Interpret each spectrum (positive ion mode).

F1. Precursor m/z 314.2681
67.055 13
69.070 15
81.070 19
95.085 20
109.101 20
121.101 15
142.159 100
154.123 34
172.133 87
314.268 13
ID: Ion formula C18H36NO3+; adduct and structure open. Estimated probability 0.99. tR 5.0 min.
Fragment ions: 67.055: C5H7+; 69.070: C5H9+; 81.070: C6H9+; 95.085: C7H11+; 109.101: C8H13+; 142.159: C9H20N+; 154.123: C9H16NO+; 172.133: C9H18NO2+; 314.268: C18H36NO3+ precursor

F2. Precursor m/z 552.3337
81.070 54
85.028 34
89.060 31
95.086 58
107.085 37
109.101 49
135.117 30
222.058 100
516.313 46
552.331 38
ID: Ion formula C30H50NO6S+; adduct and structure open. Estimated probability 0.94. tR 5.1 min.
Fragment ions: 81.070: C6H9+; 85.028: C4H5O2+; 95.086: C7H11+; 107.085: C8H11+; 109.101: C8H13+; 135.117: C10H15+; 222.058: C11H12NO2S+; 516.313: C30H46NO4S+ (loss of 2 H2O); 552.331: C30H50NO6S+ precursor

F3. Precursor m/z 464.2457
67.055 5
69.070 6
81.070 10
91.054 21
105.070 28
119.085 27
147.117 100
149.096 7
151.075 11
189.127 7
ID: Ion C21H38NO10+, likely [M+NH4]+ of C21H34O10; structure open. Class: Carboxylic acids and derivatives. Estimated probability 0.92. tR 5.1 min.
Fragment ions: 67.055: C5H7+; 69.070: C5H9+; 81.070: C6H9+; 91.054: C7H7+; 105.070: C8H9+; 119.085: C9H11+; 147.117: C11H15+; 149.096: C10H13O+; 151.075: C9H11O2+; 189.127: C13H17O+

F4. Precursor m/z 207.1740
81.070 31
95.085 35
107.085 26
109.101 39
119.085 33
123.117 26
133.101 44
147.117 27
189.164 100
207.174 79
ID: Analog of b-Caryophyllene oxide (C=C1CCC2OC2(C)CCC2C1CC2(C)C); mass difference -14.0157, -CH2. Formula C14H22O, [M+H]+. Suggests one CH2 fewer (demethylated form or lower homolog). The formula is firmer than the structure. tR 5.3 min.
Fragment ions: 81.070: C6H9+; 95.085: C7H11+; 107.085: C8H11+; 109.101: C8H13+ (loss of C6H10O); 119.085: C9H11+ (loss of C5H12O); 123.117: C9H15+ (loss of C5H8O); 147.117: C11H15+ (loss of C3H8O); 189.164: C14H21+ (loss of H2O); 207.174: C14H23O+ precursor

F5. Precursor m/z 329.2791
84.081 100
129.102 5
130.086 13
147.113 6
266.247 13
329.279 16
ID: Lauroyl Lysine, C18H36N2O3, [M+H]+, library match (level 2). SMILES CCCCCCCCCCCC(=O)NCCCCC(N)C(=O)O Ambiguous: Lys-C12:0 fits too. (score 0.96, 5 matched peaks). tR 5.1 min.
Fragment ions: 84.081: C5H10N+; 129.102: C6H13N2O+; 130.086: C6H12NO2+; 147.113: C6H15N2O2+; 266.247: C17H32NO+ (loss of CH5NO2); 329.279: C18H37N2O3+ precursor

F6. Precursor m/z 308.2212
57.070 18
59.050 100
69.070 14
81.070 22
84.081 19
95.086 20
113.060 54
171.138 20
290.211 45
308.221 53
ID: Ion formula C18H30NO3+; adduct and structure open. Estimated probability 0.99. tR 5.0 min.
Fragment ions: 57.070: C4H9+; 59.050: C3H7O+; 69.070: C5H9+; 81.070: C6H9+; 84.081: C5H10N+; 95.086: C7H11+; 113.060: C6H9O2+; 171.138: C10H19O2+; 290.211: C18H28NO2+ (loss of H2O); 308.221: C18H30NO3+ precursor

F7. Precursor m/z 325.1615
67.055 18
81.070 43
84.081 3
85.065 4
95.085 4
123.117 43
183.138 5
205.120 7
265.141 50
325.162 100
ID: Ion C15H26NaO6+, likely [M+Na]+ of C15H26O6; structure open. Estimated probability 0.99. tR 5.2 min.
Possible structures for C15H26O6 [M+Na]+ (probability): (3,6-diacetyloxy-2,4-dimethylheptyl) acetate, CC(=O)OCC(C)C(OC(C)=O)C(C)CC(C)OC(C)=O, p=5%; [(3R,4S,6R)-4,6-diacetyloxy-7-methyloctan-3-yl] acetate, CCC(OC(C)=O)C(CC(OC(C)=O)C(C)C)OC(C)=O, p=4%; CCCCCC(OC(C)=O)C(CCOC(C)=O)OC(C)=O (in silico), p=3%; none of these, p=88%
Fragment ions: 67.055: C5H7+; 81.070: C6H9+; 85.065: C5H9O+; 95.085: C7H11+; 123.117: C9H15+; 183.138: C11H19O2+; 205.120: C11H18NaO2+; 265.141: C13H22NaO4+ (loss of C2H4O2); 325.162: C15H26NaO6+ precursor

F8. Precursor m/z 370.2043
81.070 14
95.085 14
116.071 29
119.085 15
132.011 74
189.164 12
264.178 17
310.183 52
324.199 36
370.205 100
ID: Ion C19H32NO4S+, likely [M+H]+ of C19H31NO4S; structure open. Estimated probability 0.88. tR 5.0 min.
Fragment ions: 81.070: C6H9+; 95.085: C7H11+; 116.071: C5H10NO2+; 119.085: C9H11+; 132.011: C4H6NO2S+; 189.164: C14H21+; 264.178: C16H26NS+; 310.183: C17H28NO2S+ (loss of C2H4O2); 324.199: C18H30NO2S+ (loss of CH2O2); 370.205: C19H32NO4S+ precursor

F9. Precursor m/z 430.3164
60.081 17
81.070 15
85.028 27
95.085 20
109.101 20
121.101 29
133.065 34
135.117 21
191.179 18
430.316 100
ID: Level 3: CAR 16:1;O2 | C23H43NO6 | [M+H]+. The places of the oxygens and of any double bond are not determined. tR 5.2 min.
Fragment ions: 60.081: C3H10N+; 81.070: C6H9+; 85.028: C4H5O2+; 95.085: C7H11+; 109.101: C8H13+; 133.065: C9H9O+; 135.117: C10H15+; 191.179: C14H23+; 430.316: C23H44NO6+ precursor

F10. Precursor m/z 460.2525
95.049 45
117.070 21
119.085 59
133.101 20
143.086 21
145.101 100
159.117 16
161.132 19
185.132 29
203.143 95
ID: Ion C22H38NO9+, likely [M+NH4]+ of C22H34O9; structure open. Estimated probability 0.96. tR 5.1 min.
Fragment ions: 95.049: C6H7O+; 117.070: C9H9+; 119.085: C9H11+; 143.086: C11H11+; 145.101: C11H13+; 159.117: C12H15+; 161.132: C12H17+; 185.132: C14H17+; 203.143: C14H19O+

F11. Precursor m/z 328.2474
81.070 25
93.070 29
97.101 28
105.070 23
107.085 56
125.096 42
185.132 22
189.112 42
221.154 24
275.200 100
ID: Ion C18H34NO4+, likely [M+NH4]+ of C18H30O4; structure open. Estimated probability 0.93. tR 5.0 min.
Fragment ions: 81.070: C6H9+; 93.070: C7H9+; 97.101: C7H13+; 105.070: C8H9+; 107.085: C8H11+; 125.096: C8H13O+; 189.112: C9H17O4+; 275.200: C18H27O2+ (loss of 2 H2O + NH3)

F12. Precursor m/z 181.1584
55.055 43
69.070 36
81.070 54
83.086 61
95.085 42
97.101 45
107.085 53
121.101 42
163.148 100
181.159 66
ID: Ion formula C12H21O+; adduct and structure open. Estimated probability 1.00. tR 5.1 min.
Fragment ions: 55.055: C4H7+; 69.070: C5H9+; 81.070: C6H9+; 83.086: C6H11+ (loss of C6H10O); 95.085: C7H11+ (loss of C5H10O); 97.101: C7H13+ (loss of C5H8O); 107.085: C8H11+ (loss of C4H10O); 163.148: C12H19+ (loss of H2O); 181.159: C12H21O+ precursor

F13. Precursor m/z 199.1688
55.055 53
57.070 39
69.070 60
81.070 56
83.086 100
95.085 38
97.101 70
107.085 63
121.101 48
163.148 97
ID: Ion formula C12H23O2+; adduct and structure open. Estimated probability 1.00. tR 5.2 min.
Possible structures (probability): 5-Dodecanolide, CCCCCCCC1CCCC(=O)O1 as [M+H]+, p=9%; 3-hydroxylauric acid, CCCCCCCCCC(O)CC(=O)O as [M+H-H2O]+, p=6%; 12-Hydroxy lauric acid, O=C(O)CCCCCCCCCCCO as [M+H-H2O]+, p=4%; none of these, p=81%
Fragment ions: 55.055: C4H7+; 57.070: C4H9+; 69.070: C5H9+; 81.070: C6H9+; 83.086: C6H11+; 95.085: C7H11+; 97.101: C7H13+; 107.085: C8H11+ (loss of C4H12O2); 163.148: C12H19+ (loss of 2 H2O)

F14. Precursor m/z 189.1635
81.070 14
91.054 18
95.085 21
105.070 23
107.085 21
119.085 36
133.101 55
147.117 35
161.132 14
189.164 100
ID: Ion formula C14H21+; adduct and structure open. Estimated probability 1.00. tR 5.3 min.
Fragment ions: 81.070: C6H9+; 91.054: C7H7+ (loss of C7H14); 95.085: C7H11+ (loss of C7H10); 105.070: C8H9+ (loss of C6H12); 107.085: C8H11+ (loss of C6H10); 119.085: C9H11+ (loss of C5H10); 147.117: C11H15+ (loss of C3H6); 161.132: C12H17+ (loss of C2H4); 189.164: C14H21+ precursor

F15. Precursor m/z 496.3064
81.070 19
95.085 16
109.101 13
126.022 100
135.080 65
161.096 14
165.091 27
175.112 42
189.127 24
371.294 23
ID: Precursor ion composition C27H46NO5S+; no structure assigned. tR 5.1 min.
Fragment ions: 81.070: C6H9+; 95.085: C7H11+; 109.101: C8H13+; 126.022: C2H8NO3S+; 135.080: C9H11O+; 161.096: C11H13O+; 165.091: C10H13O2+; 175.112: C12H15O+; 189.127: C13H17O+; 371.294: C25H39O2+

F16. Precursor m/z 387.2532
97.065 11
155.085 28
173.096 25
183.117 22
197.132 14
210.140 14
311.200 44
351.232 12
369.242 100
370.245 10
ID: Ion formula C24H35O4+; adduct and structure open. Estimated probability 1.00. tR 5.1 min.
Possible structures (probability): 12alpha-hydroxy-3-oxochola-4,6-dien-24-oate, CC(CCC(=O)O)C1CCC2C3C=CC4=CC(=O)CCC4(C)C3CC(O)C12C as [M+H]+, p=30%; 7alpha,12alpha-dihydroxy-3-oxochol-4-en-24-oate, CC(CCC(=O)O)C1CCC2C3C(O)CC4=CC(=O)CCC4(C)C3CC(O)C12C as [M+H-H2O]+, p=5%; none of these, p=65%
Fragment ions: 97.065: C6H9O+; 155.085: C12H11+; 173.096: C12H13O+; 183.117: C14H15+; 197.132: C15H17+; 210.140: C16H18+•; 311.200: C21H27O2+ (loss of C3H8O2); 351.232: C24H31O2+ (loss of 2 H2O); 369.242: C24H33O3+ (loss of H2O)

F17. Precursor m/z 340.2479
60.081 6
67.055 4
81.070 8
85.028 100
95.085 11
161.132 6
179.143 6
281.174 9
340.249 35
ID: Level 3: CAR 12:2 | C19H33NO4 | [M+H]+. tR 5.1 min.
Fragment ions: 60.081: C3H10N+; 67.055: C5H7+; 81.070: C6H9+; 85.028: C4H5O2+; 95.085: C7H11+; 161.132: C12H17+; 179.143: C12H19O+; 281.174: C16H25O4+ (loss of C3H9N); 340.249: C19H34NO4+ precursor

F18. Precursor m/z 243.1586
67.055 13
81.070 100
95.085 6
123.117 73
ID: Ion C13H23O4+, likely [M+H]+ of C13H22O4; structure open. Estimated probability 0.94. tR 5.2 min.
Fragment ions: 67.055: C5H7+; 81.070: C6H9+; 95.085: C7H11+; 123.117: C9H15+

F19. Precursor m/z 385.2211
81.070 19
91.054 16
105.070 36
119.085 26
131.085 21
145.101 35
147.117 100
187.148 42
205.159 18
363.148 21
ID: Ion C20H33O7+, likely [M+H]+ of C20H32O7; structure open. Estimated probability 0.93. tR 5.2 min.
Fragment ions: 81.070: C6H9+; 91.054: C7H7+; 105.070: C8H9+; 119.085: C9H11+; 131.085: C10H11+; 145.101: C11H13+; 147.117: C11H15+; 187.148: C14H19+; 205.159: C14H21O+

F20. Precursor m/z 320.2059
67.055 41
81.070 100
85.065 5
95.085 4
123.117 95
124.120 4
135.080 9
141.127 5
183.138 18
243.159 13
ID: Ion C15H30NO6+, likely [M+NH4]+ of C15H26O6; structure open. Estimated probability 1.00. tR 5.2 min.
Possible structures for C15H26O6 [M+NH4]+ (probability): 2,2-bis(acetyloxymethyl)heptyl acetate, CCCCCC(COC(C)=O)(COC(C)=O)COC(C)=O, p=32%; (6,7-diacetyloxy-5-ethylheptyl) acetate, CCC(CCCCOC(C)=O)C(COC(C)=O)OC(C)=O, p=4%; CCCCCCC(OC(C)=O)C(COC(C)=O)OC(C)=O (in silico), p=4%; none of these, p=60%
Fragment ions: 67.055: C5H7+; 81.070: C6H9+; 85.065: C5H9O+; 95.085: C7H11+; 123.117: C9H15+; 135.080: C9H11O+; 141.127: C9H17O+; 183.138: C11H19O2+; 243.159: C13H23O4+ (loss of C2H7NO2)

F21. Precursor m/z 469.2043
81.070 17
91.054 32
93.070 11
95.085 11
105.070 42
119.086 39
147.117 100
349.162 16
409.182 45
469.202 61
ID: Ion C21H34NaO10+, likely [M+Na]+ of C21H34O10; structure open. Estimated probability 0.92. tR 5.1 min.
Fragment ions: 81.070: C6H9+; 91.054: C7H7+; 93.070: C7H9+; 95.085: C7H11+; 105.070: C8H9+; 119.086: C9H11+; 147.117: C11H15+; 349.162: C17H26NaO6+; 409.182: C19H30NaO8+ (loss of C2H4O2); 469.202: C21H34NaO10+ precursor

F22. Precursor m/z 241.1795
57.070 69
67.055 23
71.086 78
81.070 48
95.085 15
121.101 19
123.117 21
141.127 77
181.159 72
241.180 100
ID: Ion formula C14H25O3+; adduct and structure open. Estimated probability 1.00. tR 5.1 min.
Fragment ions: 57.070: C4H9+; 67.055: C5H7+; 71.086: C5H11+; 81.070: C6H9+; 95.085: C7H11+; 123.117: C9H15+; 141.127: C9H17O+; 181.159: C12H21O+ (loss of C2H4O2); 241.180: C14H25O3+ precursor

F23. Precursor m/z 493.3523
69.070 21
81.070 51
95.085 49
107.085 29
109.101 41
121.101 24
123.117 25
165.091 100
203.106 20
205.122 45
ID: Ion formula C29H49O6+; adduct and structure open. Class: Prenol lipids. Estimated probability 0.98. tR 5.0 min.
Fragment ions: 69.070: C5H9+; 81.070: C6H9+; 95.085: C7H11+; 107.085: C8H11+; 109.101: C8H13+; 123.117: C9H15+; 165.091: C10H13O2+; 203.106: C13H15O2+; 205.122: C13H17O2+

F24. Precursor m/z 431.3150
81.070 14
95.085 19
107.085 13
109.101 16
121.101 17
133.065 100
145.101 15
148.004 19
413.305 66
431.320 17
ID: Ion formula C27H43O4+; adduct and structure open. Estimated probability 1.00. tR 5.2 min.
Fragment ions: 81.070: C6H9+; 95.085: C7H11+; 107.085: C8H11+; 109.101: C8H13+; 133.065: C9H9O+; 145.101: C11H13+; 413.305: C27H41O3+ (loss of H2O); 431.320: C27H43O4+ precursor

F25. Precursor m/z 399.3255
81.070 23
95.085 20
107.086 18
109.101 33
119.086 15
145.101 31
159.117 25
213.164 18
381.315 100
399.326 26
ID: Ion formula C27H43O2+; adduct and structure open. Class: Steroids and steroid derivatives. Estimated probability 1.00. tR 5.1 min.
Fragment ions: 81.070: C6H9+; 95.085: C7H11+; 107.086: C8H11+; 109.101: C8H13+; 119.086: C9H11+; 145.101: C11H13+; 159.117: C12H15+; 213.164: C16H21+; 381.315: C27H41O+ (loss of H2O); 399.326: C27H43O2+ precursor

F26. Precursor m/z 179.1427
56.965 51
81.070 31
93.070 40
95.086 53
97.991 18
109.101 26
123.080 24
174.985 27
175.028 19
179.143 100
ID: Ion formula C12H19O+; adduct and structure open. Estimated probability 1.00. tR 5.3 min.
Fragment ions: 81.070: C6H9+ (loss of C6H10O); 93.070: C7H9+ (loss of C5H10O); 95.086: C7H11+ (loss of C5H8O); 109.101: C8H13+ (loss of C4H6O); 123.080: C8H11O+ (loss of C4H8); 179.143: C12H19O+ precursor

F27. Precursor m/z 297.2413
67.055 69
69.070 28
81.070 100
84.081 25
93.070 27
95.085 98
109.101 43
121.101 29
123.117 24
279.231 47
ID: [M+H]+ of FA 18:2;O, C18H32O3; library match, given at the level the spectrum supports. The places of the oxygens and of any double bond are not determined. tR 5.1 min.
Fragment ions: 67.055: C5H7+; 69.070: C5H9+; 81.070: C6H9+; 93.070: C7H9+; 95.085: C7H11+; 109.101: C8H13+; 123.117: C9H15+; 279.231: C18H31O2+ (loss of H2O)

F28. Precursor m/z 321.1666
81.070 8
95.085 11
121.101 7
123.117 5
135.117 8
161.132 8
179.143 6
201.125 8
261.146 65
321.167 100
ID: Ion C16H26NaO5+, likely [M+Na]+ of C16H26O5; structure open. Estimated probability 0.93. tR 5.0 min.
Fragment ions: 81.070: C6H9+; 95.085: C7H11+; 123.117: C9H15+; 135.117: C10H15+; 161.132: C12H17+; 179.143: C12H19O+; 201.125: C12H18NaO+; 261.146: C14H22NaO3+ (loss of C2H4O2); 321.167: C16H26NaO5+ precursor

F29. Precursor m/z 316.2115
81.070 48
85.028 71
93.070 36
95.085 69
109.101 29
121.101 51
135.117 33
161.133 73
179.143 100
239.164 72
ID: acylcarnitine; CAR 9:1;O; C16H29NO5; [M+H]+. Only the carbons, unsaturation and extra oxygens of the chain are known. tR 5.1 min.
Fragment ions: 81.070: C6H9+; 85.028: C4H5O2+; 93.070: C7H9+; 95.085: C7H11+; 109.101: C8H13+; 135.117: C10H15+; 161.133: C12H17+; 179.143: C12H19O+; 239.164: C14H23O3+ (loss of C2H7NO2)

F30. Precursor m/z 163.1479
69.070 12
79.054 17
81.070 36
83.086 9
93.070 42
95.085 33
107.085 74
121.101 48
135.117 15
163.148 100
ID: Ion formula C12H19+; adduct and structure open. Estimated probability 1.00. tR 5.1 min.
Fragment ions: 69.070: C5H9+ (loss of C7H10); 79.054: C6H7+ (loss of C6H12); 81.070: C6H9+ (loss of C6H10); 83.086: C6H11+ (loss of C6H8); 93.070: C7H9+ (loss of C5H10); 95.085: C7H11+ (loss of C5H8); 107.085: C8H11+ (loss of C4H8); 135.117: C10H15+ (loss of C2H4); 163.148: C12H19+ precursor

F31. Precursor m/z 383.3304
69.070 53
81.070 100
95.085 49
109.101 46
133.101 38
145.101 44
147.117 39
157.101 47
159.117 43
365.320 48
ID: Ion formula C27H43O+; adduct and structure open. Class: Steroids and steroid derivatives. Estimated probability 1.00. tR 5.3 min.
Fragment ions: 69.070: C5H9+; 81.070: C6H9+; 95.085: C7H11+; 109.101: C8H13+; 145.101: C11H13+; 147.117: C11H15+; 157.101: C12H13+; 159.117: C12H15+; 365.320: C27H41+ (loss of H2O)

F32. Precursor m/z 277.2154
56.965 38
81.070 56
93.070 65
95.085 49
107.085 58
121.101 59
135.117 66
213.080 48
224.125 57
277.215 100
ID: The ion is best explained as C18H29O2+. tR 5.2 min.
Fragment ions: 81.070: C6H9+; 93.070: C7H9+; 95.085: C7H11+; 107.085: C8H11+; 135.117: C10H15+; 277.215: C18H29O2+ precursor

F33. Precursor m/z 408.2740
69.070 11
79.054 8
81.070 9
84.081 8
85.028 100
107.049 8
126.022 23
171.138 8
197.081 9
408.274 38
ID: [M+H]+ of CAR 16:4;O, C23H37NO5 (rule-based lipid annotation). tR 5.2 min.
Fragment ions: 69.070: C5H9+; 79.054: C6H7+; 81.070: C6H9+; 84.081: C5H10N+; 85.028: C4H5O2+; 107.049: C7H7O+; 171.138: C10H19O2+; 197.081: C10H13O4+; 408.274: C23H38NO5+ precursor

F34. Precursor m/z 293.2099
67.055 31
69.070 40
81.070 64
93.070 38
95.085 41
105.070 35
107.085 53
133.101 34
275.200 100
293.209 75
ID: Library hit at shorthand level: FA 18:2;O3 | C18H32O5 | [M+H-2H2O]+. The places of the oxygens and of any double bond are not determined. tR 5.1 min.
Fragment ions: 67.055: C5H7+; 69.070: C5H9+; 81.070: C6H9+; 93.070: C7H9+; 95.085: C7H11+; 105.070: C8H9+; 107.085: C8H11+; 275.200: C18H27O2+ (loss of H2O); 293.209: C18H29O3+ precursor

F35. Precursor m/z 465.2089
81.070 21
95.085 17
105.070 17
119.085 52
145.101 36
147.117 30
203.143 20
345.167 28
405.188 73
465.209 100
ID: Ion C22H34NaO9+, likely [M+Na]+ of C22H34O9; structure open. Estimated probability 0.98. tR 5.0 min.
Fragment ions: 81.070: C6H9+; 95.085: C7H11+; 105.070: C8H9+; 119.085: C9H11+; 145.101: C11H13+; 147.117: C11H15+; 203.143: C14H19O+; 345.167: C18H26NaO5+; 405.188: C20H30NaO7+ (loss of C2H4O2); 465.209: C22H34NaO9+ precursor

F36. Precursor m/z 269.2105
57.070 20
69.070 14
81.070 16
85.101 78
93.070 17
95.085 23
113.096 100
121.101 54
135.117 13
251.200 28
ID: Ion formula C16H29O3+; adduct and structure open. Estimated probability 1.00. tR 5.1 min.
Fragment ions: 57.070: C4H9+; 69.070: C5H9+; 81.070: C6H9+; 85.101: C6H13+; 93.070: C7H9+; 95.085: C7H11+; 113.096: C7H13O+; 135.117: C10H15+; 251.200: C16H27O2+ (loss of H2O)

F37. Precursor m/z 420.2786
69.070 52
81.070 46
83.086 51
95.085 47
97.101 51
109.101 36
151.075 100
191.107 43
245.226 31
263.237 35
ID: Ion C21H42NO5S+, likely [M+H]+ of C21H41NO5S; structure open. Estimated probability 0.95. tR 5.1 min.
Fragment ions: 69.070: C5H9+; 81.070: C6H9+; 83.086: C6H11+; 95.085: C7H11+; 97.101: C7H13+; 109.101: C8H13+; 151.075: C9H11O2+; 191.107: C12H15O2+; 245.226: C18H29+; 263.237: C18H31O+

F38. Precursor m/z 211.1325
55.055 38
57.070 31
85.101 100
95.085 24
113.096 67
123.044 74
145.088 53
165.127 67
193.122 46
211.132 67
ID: Ion C12H19O3+, likely [M+H]+ of C12H18O3; structure open. Estimated probability 0.82. tR 5.1 min.
Fragment ions: 55.055: C4H7+; 57.070: C4H9+; 85.101: C6H13+; 95.085: C7H11+; 113.096: C7H13O+ (loss of C5H6O2); 123.044: C7H7O2+ (loss of C5H12O); 165.127: C11H17O+ (loss of CH2O2); 193.122: C12H17O2+ (loss of H2O); 211.132: C12H19O3+ precursor

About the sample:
Organism: Homo sapiens
MS platform: Q Exactive
Study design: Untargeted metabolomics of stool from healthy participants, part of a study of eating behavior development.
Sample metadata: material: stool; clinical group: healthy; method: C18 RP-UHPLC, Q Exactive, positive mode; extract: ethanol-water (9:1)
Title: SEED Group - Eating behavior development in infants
